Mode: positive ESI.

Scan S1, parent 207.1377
other peaks [up to 10%] at m/z 57.0700; 59.0493 [C3H7O+ (C10H12O lost)]; 81.0697; 85.0648 [C5H9O+ (C8H10O lost)]; 93.0698 [C7H9+ (C6H10O2 lost)]; 96.0886; 105.0698 [C8H9+ (C5H10O2 lost)]; 107.0854 [C8H11+ (C5H8O2 lost)]; 109.1010; 113.0595 [C6H9O2+ (C7H10 lost)]; 121.1010 [C9H13+ (C4H6O2 lost)]; 123.1167; 137.0960; 147.0804; 151.0388; 151.1478; 161.0597; 165.1271 [C11H17O+ (C2H2O lost)]; 178.0500; 188.0705.
main peaks [over 10%] at m/z 67.0543 [C5H7+ (C8H12O2 lost)]; 73.0647 [C4H9O+ (C9H10O lost)]; 84.9596; 95.0854 [C7H11+ (C6H8O2 lost)]; 119.0854 [C9H11+ (C4H8O2 lost)]; 123.0803 [C8H11O+ (C5H8O lost)]; 125.9861; 135.1165 [C10H15+ (C3H4O2 lost)]; 147.1167 [C11H15+ (C2H4O2 lost)]; 149.0960 [C10H13O+ (C3H6O lost)]; 161.1322 [C12H17+ (CH2O2 lost)]; 189.1272 [C13H17O+ (H2O lost)]; 207.1374 [C13H19O2+ precursor].
Assignment: Composition C13H19O2+; not identified further. Confidence 1.00. Retention time: 8.0 min.
Candidates for C13H18O2 [M+H]+, with the chance of each: 4-Oxo-b-ionone, CC(=O)C=CC1=C(C)C(=O)CCC1(C)C 0.08; 3,5,5-trimethyl-4-[(E)-3-oxobut-1-enyl]cyclohex-2-en-1-one, CC(=O)C=CC1C(C)=CC(=O)CC1(C)C 0.05; none of these 0.87

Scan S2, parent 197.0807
other peaks [up to 10%] at m/z 137.0602 [C8H9O2+ (C2H4O2 lost)]; 151.0757 [C9H11O2+ (CH2O2 lost)]; 152.0416.
main peaks [over 10%] at m/z 73.0284 [C3H5O2+ (C7H8O2 lost)]; 113.9633; 125.0598 [C7H9O2+ (C3H4O2 lost)]; 151.0389 [C8H7O3+ (C2H6O lost)]; 179.0699 [C10H11O3+ (H2O lost)]; 197.0812 [C10H13O4+ precursor].
Assignment: Composition C10H13O4+; not identified further. Confidence 1.00. Retention time: 8.0 min.

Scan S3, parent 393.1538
other peaks [up to 10%] at m/z 93.0333 [C6H5O+]; 110.0361; 126.0628; 137.0598 [C8H9O2+]; 149.0232 [C8H5O3+]; 149.0597 [C9H9O2+]; 151.0753 [C9H11O2+]; 152.0424.
main peaks [over 10%] at m/z 73.0282 [C3H5O2+]; 125.0595 [C7H9O2+]; 151.0388 [C8H7O3+]; 179.0699 [C10H11O3+]; 197.0804 [C10H13O4+ (C10H12O4 lost)].
Assignment: Composition C20H25O8+; not identified further. Confidence 1.00. Retention time: 8.0 min.

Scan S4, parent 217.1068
other peaks [up to 10%] at m/z 55.0543 [C4H7+ (C6H10O5 lost)]; 89.0593 [C4H9O2+ (C6H8O3 lost)]; 111.1164 [C8H15+ (C2H2O5 lost)]; 174.0837; 199.0963 [C10H15O4+ (H2O lost)].
main peaks [over 10%] at m/z 69.0699 [C5H9+ (C5H8O5 lost)]; 83.0490 [C5H7O+ (C5H10O4 lost)]; 101.0595 [C5H9O2+ (C5H8O3 lost)]; 111.0439 [C6H7O2+ (C4H10O3 lost)]; 155.0700 [C8H11O3+ (C2H6O2 lost)]; 173.0806 [C8H13O4+ (C2H4O lost)]; 217.1061 [C10H17O5+ precursor].
Assignment: Composition C10H17O5+; not identified further. Confidence 0.99. Retention time: 8.1 min.

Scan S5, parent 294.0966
other peaks [up to 10%] at m/z 249.0943.
main peaks [over 10%] at m/z 114.0548 [C5H8NO2+ (C9H8O4 lost)]; 115.0389 [C5H7O3+ (C9H9NO3 lost)]; 129.0180 [C5H5O4+ (C9H11NO2 lost)]; 157.0494 [C7H9O4+ (C7H7NO2 lost)]; 248.0915 [C13H14NO4+ (CH2O2 lost)].
Assignment: Ion C14H16NO6+, likely [M+H]+ of C14H15NO6; structure open. Confidence 0.86. Retention time: 8.1 min.

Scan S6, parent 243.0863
other peaks [up to 10%] at m/z 109.0648 [C7H9O+ (C4H6O5 lost)]; 110.0392; 119.0851 [C9H11+ (C2H4O6 lost)]; 121.8914; 130.9669; 140.0470; 157.0754; 195.0657 [C10H11O4+ (CH4O2 lost)]; 197.0811 [C10H13O4+ (CH2O2 lost)].
main peaks [over 10%] at m/z 59.0493 [C3H7O+ (C8H8O5 lost)]; 123.0437 [C7H7O2+ (C4H8O4 lost)]; 139.0387 [C7H7O3+ (C4H8O3 lost)]; 145.1008; 156.0417 [C7H8O4+•]; 171.0652 [C8H11O4+ (C3H4O2 lost)]; 181.0504; 191.0712; 197.0442 [C9H9O5+ (C2H6O lost)]; 206.1367; 225.0759 [C11H13O5+ (H2O lost)].
Assignment: Ion C11H15O6+, likely [M+H]+ of C11H14O6; structure open. Confidence 0.96. Retention time: 8.1 min.

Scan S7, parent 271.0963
other peaks [up to 10%] at m/z 69.0695 [C5H9+]; 79.0260; 79.9401; 84.9599; 95.0488 [C6H7O+ (C10H8O3 lost)]; 96.9612; 107.0491 [C7H7O+ (C9H8O3 lost)]; 119.0490 [C8H7O+ (C8H8O3 lost)]; 138.1272; 147.0439 [C9H7O2+ (C7H8O2 lost)]; 147.8278; 149.0598 [C9H9O2+ (C7H6O2 lost)]; 153.0691 [C12H9+ (C4H6O4 lost)]; 155.0851 [C12H11+ (C4H4O4 lost)]; 158.9611; 168.0189; 180.9094; 181.0654 [C13H9O+ (C3H6O3 lost)]; 197.0580; 213.0894; 225.0916 [C15H13O2+ (CH2O2 lost)]; 242.0928; 243.1014 [C15H15O3+ (CO lost)].
main peaks [over 10%] at m/z 91.0541 [C7H7+ (C9H8O4 lost)]; 137.0597 [C8H9O2+ (C8H6O2 lost)]; 161.0602 [C10H9O2+ (C6H6O2 lost)]; 165.0697 [C13H9+ (C3H6O4 lost)]; 183.0804 [C13H11O+ (C3H4O3 lost)]; 193.0650 [C14H9O+ (C2H6O3 lost)]; 211.0753 [C14H11O2+ (C2H4O2 lost)]; 212.0820 [C14H12O2+•]; 221.0600 [C15H9O2+ (CH6O2 lost)]; 239.0708 [C15H11O3+ (CH4O lost)]; 244.0602; 271.0958 [C16H15O4+ precursor].
Assignment: Composition C16H15O4+; not identified further. Confidence 1.00. Retention time: 8.2 min.

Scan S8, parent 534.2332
other peaks [up to 10%] at m/z 135.0438; 138.0627; 147.0437 [C9H7O2+]; 149.0596 [C9H9O2+]; 161.0596 [C10H9O2+]; 167.0699 [C9H11O3+]; 179.0700; 265.0855 [C17H13O3+]; 272.1000; 273.1109; 285.1115 [C17H17O4+]; 315.1227.
main peaks [over 10%] at m/z 137.0595 [C8H9O2+]; 271.0959 [C16H15O4+]; 297.1116 [C18H17O4+].
Assignment: Ion C27H36NO10+, likely [M+NH4]+ of C27H32O10; structure open. Confidence 0.98. Retention time: 8.2 min.
Candidates for C27H32O10 [M+NH4]+, with the chance of each: COc1cc(C(O)C(CO)Oc2ccc(C(O)C(CO)c3ccc(O)c(OC)c3)cc2OC)ccc1O 0.44; COc1cc(C(O)C(CO)Oc2ccc(C(O)C(CO)Oc3ccccc3OC)cc2OC)ccc1O 0.06; none of these 0.50

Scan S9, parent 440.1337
other peaks [up to 10%] at m/z 133.0285 [C8H5O2+]; 137.0233 [C7H5O3+]; 137.0597 [C8H9O2+]; 147.0437 [C9H7O2+]; 151.0395; 152.0708; 181.0499 [C9H9O4+]; 197.0600 [C13H9O2+]; 245.0793; 255.0655 [C15H11O4+ (C8H11NO4 lost)]; 289.0728; 299.0545 [C16H11O6+ (C7H11NO2 lost)]; 394.1294 [C22H20NO6+ (CH2O2 lost)].
main peaks [over 10%] at m/z 123.0439 [C7H7O2+]; 139.0390 [C7H7O3+]; 155.0704 [C8H11O3+]; 191.0342 [C10H7O4+]; 215.0701 [C13H11O3+]; 225.0553 [C14H9O3+]; 243.0649 [C14H11O4+ (C9H11NO4 lost)]; 244.0718 [C14H12O4+•]; 271.0597 [C15H11O5+ (C8H11NO3 lost)].
Assignment: Composition C23H22NO8+; not identified further. Confidence 0.91. Retention time: 8.2 min.

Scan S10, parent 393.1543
other peaks [up to 10%] at m/z 121.1017; 123.0440 [C7H7O2+]; 136.8930; 147.0440 [C9H7O2+]; 149.0596 [C9H9O2+]; 150.0265; 162.0561; 187.0746 [C12H11O2+]; 189.0912 [C12H13O2+]; 241.0849 [C15H13O3+ (C5H12O5 lost)]; 285.7690.
main peaks [over 10%] at m/z 73.0284 [C3H5O2+]; 125.0596 [C7H9O2+]; 137.0602 [C8H9O2+]; 149.0234 [C8H5O3+]; 151.0389 [C8H7O3+]; 177.0546 [C10H9O3+]; 179.0703 [C10H11O3+]; 197.0805 [C10H13O4+ (C10H12O4 lost)].
Assignment: Composition C20H25O8+; not identified further. Confidence 1.00. Retention time: 8.2 min.

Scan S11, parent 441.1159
other peaks [up to 10%] at m/z 133.0283 [C8H5O2+]; 137.0599 [C8H9O2+]; 153.0191; 161.0593 [C10H9O2+]; 162.0543; 179.0336 [C9H7O4+]; 197.0601; 207.0652; 208.0601; 215.0709 [C13H11O3+]; 245.0787.
main peaks [over 10%] at m/z 123.0440 [C7H7O2+]; 139.0388 [C7H7O3+]; 147.0441 [C9H7O2+]; 151.0387 [C8H7O3+]; 163.0390 [C9H7O3+]; 165.0545 [C9H9O3+]; 229.0495 [C13H9O4+]; 243.0648 [C14H11O4+ (C9H10O5 lost)]; 244.0723 [C14H12O4+•]; 271.0598 [C15H11O5+ (C8H10O4 lost)]; 272.0630; 283.0593 [C16H11O5+ (C7H10O4 lost)]; 289.0707 [C15H13O6+ (C8H8O3 lost)].
Assignment: Ion C23H21O9+, likely [M+H]+ of C23H20O9; structure open. Likely class: Flavonoids. Confidence 0.92. Retention time: 8.2 min.

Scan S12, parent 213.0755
other peaks [up to 10%] at m/z 73.0283; 79.0540; 81.0334 [C5H5O+ (C5H8O4 lost)]; 81.0699; 93.0334; 93.0698; 95.0489 [C6H7O+ (C4H6O4 lost)]; 95.0853; 107.0856; 109.0287 [C6H5O2+ (C4H8O3 lost)]; 121.1010; 125.0598 [C7H9O2+ (C3H4O3 lost)]; 135.0439; 149.0603; 153.0546 [C8H9O3+ (C2H4O2 lost)]; 155.0702 [C8H11O3+ (C2H2O2 lost)]; 163.0390 [C9H7O3+ (CH6O2 lost)]; 165.0543; 168.0737; 197.1182.
main peaks [over 10%] at m/z 84.9596; 107.0490 [C7H7O+ (C3H6O4 lost)]; 135.0801 [C9H11O+ (CH2O4 lost)]; 141.0545 [C7H9O3+ (C3H4O2 lost)]; 149.0231 [C8H5O3+ (C2H8O2 lost)]; 151.0390 [C8H7O3+ (C2H6O2 lost)]; 154.9671; 163.0751; 167.0336 [C8H7O4+ (C2H6O lost)]; 167.0702 [C9H11O3+ (CH2O2 lost)]; 185.0711; 195.0661; 195.1018.
Assignment: Ion C10H13O5+, likely [M+H]+ of C10H12O5; structure open. Confidence 0.99. Retention time: 8.3 min.

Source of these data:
Organisms in the study include: Aspergillaceae sp., Meruliaceae sp.
Mass spectrometer: Q Exactive Plus
Preparation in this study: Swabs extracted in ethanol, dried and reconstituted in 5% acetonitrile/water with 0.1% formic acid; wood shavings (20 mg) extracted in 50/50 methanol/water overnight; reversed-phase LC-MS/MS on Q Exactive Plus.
Material: unwetted wood shavings
Extract: 50/50 methanol/water
Data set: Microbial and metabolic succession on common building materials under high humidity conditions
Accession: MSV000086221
